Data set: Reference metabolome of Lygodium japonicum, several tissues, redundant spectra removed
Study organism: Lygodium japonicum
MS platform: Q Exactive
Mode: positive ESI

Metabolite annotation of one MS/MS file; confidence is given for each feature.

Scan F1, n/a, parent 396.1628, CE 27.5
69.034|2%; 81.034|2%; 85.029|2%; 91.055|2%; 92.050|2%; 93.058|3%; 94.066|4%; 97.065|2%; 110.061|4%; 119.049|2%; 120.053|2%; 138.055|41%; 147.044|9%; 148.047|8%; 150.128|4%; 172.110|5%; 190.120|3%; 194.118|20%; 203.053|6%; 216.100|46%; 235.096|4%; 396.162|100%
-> C17H27NNaO8+; most likely C17H27NO8 as [M+Na]+. No structure assigned. (p = 0.97).
Peaks:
  396.162 = C17H27NNaO8+ precursor
  235.096 = C13H15O4+
  216.100 = C11H15NNaO2+
  203.053 = C6H12NaO6+
  194.118 = C11H16NO2+
  190.120 = C10H17NNaO+
  172.110 = C10H15NNa+
  150.128 = C10H16N+
  147.044 = C9H7O2+
  138.055 = C7H8NO2+
  119.049 = C8H7O+
  110.061 = C6H8NO+
  97.065 = C6H9O+
  94.066 = C6H8N+
  92.050 = C6H6N+
  91.055 = C7H7+
  85.029 = C4H5O2+
  81.034 = C5H5O+
  69.034 = C4H5O+

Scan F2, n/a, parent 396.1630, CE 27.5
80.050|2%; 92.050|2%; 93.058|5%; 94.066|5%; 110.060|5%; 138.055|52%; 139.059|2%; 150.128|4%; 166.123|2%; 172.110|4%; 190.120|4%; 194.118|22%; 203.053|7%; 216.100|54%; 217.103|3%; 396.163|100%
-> C17H27NNaO8+; most likely C17H27NO8 as [M+Na]+. No structure assigned. (p = 0.97).
Peaks:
  396.163 = C17H27NNaO8+ precursor
  216.100 = C11H15NNaO2+
  203.053 = C6H12NaO6+
  194.118 = C11H16NO2+
  190.120 = C10H17NNaO+
  172.110 = C10H15NNa+
  150.128 = C10H16N+
  138.055 = C7H8NO2+
  110.060 = C6H8NO+
  94.066 = C6H8N+
  92.050 = C6H6N+

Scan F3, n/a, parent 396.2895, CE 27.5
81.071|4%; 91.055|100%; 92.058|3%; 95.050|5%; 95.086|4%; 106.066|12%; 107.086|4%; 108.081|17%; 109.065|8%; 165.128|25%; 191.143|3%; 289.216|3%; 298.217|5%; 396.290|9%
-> C26H38NO2+; most likely C26H37NO2 as [M+H]+. No structure assigned. (p = 0.91).
Peaks:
  396.290 = C26H38NO2+ precursor
  298.217 = C20H28NO+ (loss of C6H10O)
  165.128 = C11H17O+
  109.065 = C7H9O+
  108.081 = C7H10N+
  106.066 = C7H8N+
  95.050 = C6H7O+
  91.055 = C7H7+
  81.071 = C6H9+

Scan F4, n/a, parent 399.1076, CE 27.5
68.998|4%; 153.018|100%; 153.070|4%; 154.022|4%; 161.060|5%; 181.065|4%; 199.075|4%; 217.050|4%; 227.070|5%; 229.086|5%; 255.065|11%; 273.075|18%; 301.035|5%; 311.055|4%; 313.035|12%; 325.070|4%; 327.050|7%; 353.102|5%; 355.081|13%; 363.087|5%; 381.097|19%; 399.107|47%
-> Ion formula C21H19O8+; adduct and structure open. (p = 1.00).
Peaks:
  399.107 = C21H19O8+ precursor
  381.097 = C21H17O7+ (loss of H2O)
  363.087 = C21H15O6+ (loss of 2 H2O)
  353.102 = C20H17O6+ (loss of CH2O2)
  327.050 = C17H11O7+ (loss of C4H8O)
  325.070 = C18H13O6+ (loss of C3H6O2)
  313.035 = C16H9O7+ (loss of C5H10O)
  311.055 = C17H11O6+ (loss of C4H8O2)
  301.035 = C15H9O7+ (loss of C6H10O)
  255.065 = C15H11O4+
  229.086 = C14H13O3+
  227.070 = C14H11O3+
  217.050 = C12H9O4+
  181.065 = C13H9O+
  161.060 = C10H9O2+
  153.018 = C7H5O4+

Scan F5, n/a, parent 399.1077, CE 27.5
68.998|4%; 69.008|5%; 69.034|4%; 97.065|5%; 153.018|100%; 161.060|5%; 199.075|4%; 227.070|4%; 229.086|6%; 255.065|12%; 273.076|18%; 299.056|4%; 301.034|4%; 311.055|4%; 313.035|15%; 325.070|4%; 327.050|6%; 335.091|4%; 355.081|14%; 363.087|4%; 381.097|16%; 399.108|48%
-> Ion formula C21H19O8+; adduct and structure open. (p = 1.00).
Peaks:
  399.108 = C21H19O8+ precursor
  381.097 = C21H17O7+ (loss of H2O)
  363.087 = C21H15O6+ (loss of 2 H2O)
  355.081 = C19H15O7+ (loss of C2H4O)
  335.091 = C20H15O5+ (loss of CH2O2 + H2O)
  327.050 = C17H11O7+ (loss of C4H8O)
  325.070 = C18H13O6+ (loss of C3H6O2)
  313.035 = C16H9O7+ (loss of C5H10O)
  311.055 = C17H11O6+ (loss of C4H8O2)
  301.034 = C15H9O7+ (loss of C6H10O)
  299.056 = C16H11O6+
  273.076 = C15H13O5+
  255.065 = C15H11O4+
  229.086 = C14H13O3+
  227.070 = C14H11O3+
  161.060 = C10H9O2+
  153.018 = C7H5O4+
  97.065 = C6H9O+
  68.998 = C3HO2+

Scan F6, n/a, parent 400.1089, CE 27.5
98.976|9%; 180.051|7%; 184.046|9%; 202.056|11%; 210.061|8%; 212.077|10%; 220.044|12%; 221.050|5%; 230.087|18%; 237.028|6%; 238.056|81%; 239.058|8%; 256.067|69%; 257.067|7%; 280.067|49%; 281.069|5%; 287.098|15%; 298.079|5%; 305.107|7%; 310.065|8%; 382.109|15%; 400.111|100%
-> No confident match or formula.

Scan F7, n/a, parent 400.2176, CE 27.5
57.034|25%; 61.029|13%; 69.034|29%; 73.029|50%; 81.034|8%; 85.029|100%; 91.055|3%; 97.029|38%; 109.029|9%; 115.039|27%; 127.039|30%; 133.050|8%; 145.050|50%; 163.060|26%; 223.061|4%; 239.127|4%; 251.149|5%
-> C16H34NO10+; most likely C16H30O10 as [M+NH4]+. No structure assigned. (p = 0.99).
Structure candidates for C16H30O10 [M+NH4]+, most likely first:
  CC(C)CCOC1OC(COC2OCC(O)C(O)C2O)C(O)C(O)C1O 0.10
  CCCCCOC1OC(COC2OCC(O)C(O)C2O)C(O)C(O)C1O (in silico) 0.08
  other 0.82
Peaks:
  251.149 = C11H23O6+
  163.060 = C6H11O5+
  145.050 = C6H9O4+
  133.050 = C5H9O4+
  127.039 = C6H7O3+
  115.039 = C5H7O3+
  109.029 = C6H5O2+
  97.029 = C5H5O2+
  85.029 = C4H5O2+
  81.034 = C5H5O+
  73.029 = C3H5O2+
  69.034 = C4H5O+
  61.029 = C2H5O2+
  57.034 = C3H5O+

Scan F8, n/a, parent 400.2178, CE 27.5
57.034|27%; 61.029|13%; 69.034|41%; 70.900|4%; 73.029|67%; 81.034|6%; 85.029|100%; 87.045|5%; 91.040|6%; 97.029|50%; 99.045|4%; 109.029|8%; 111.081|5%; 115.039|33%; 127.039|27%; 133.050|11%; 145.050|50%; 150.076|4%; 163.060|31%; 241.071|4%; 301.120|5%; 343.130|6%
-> C16H34NO10+; most likely C16H30O10 as [M+NH4]+. No structure assigned. (p = 0.99).
Structure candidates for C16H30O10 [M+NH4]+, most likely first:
  CC(C)CCOC1OC(COC2OCC(O)C(O)C2O)C(O)C(O)C1O 0.10
  CCCCCOC1OC(COC2OCC(O)C(O)C2O)C(O)C(O)C1O (in silico) 0.08
  other 0.82
Peaks:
  163.060 = C6H11O5+
  150.076 = C5H12NO4+
  145.050 = C6H9O4+
  133.050 = C5H9O4+
  127.039 = C6H7O3+
  115.039 = C5H7O3+
  111.081 = C7H11O+
  109.029 = C6H5O2+
  99.045 = C5H7O2+
  97.029 = C5H5O2+
  91.040 = C3H7O3+
  87.045 = C4H7O2+
  85.029 = C4H5O2+
  81.034 = C5H5O+
  73.029 = C3H5O2+
  69.034 = C4H5O+
  61.029 = C2H5O2+
  57.034 = C3H5O+
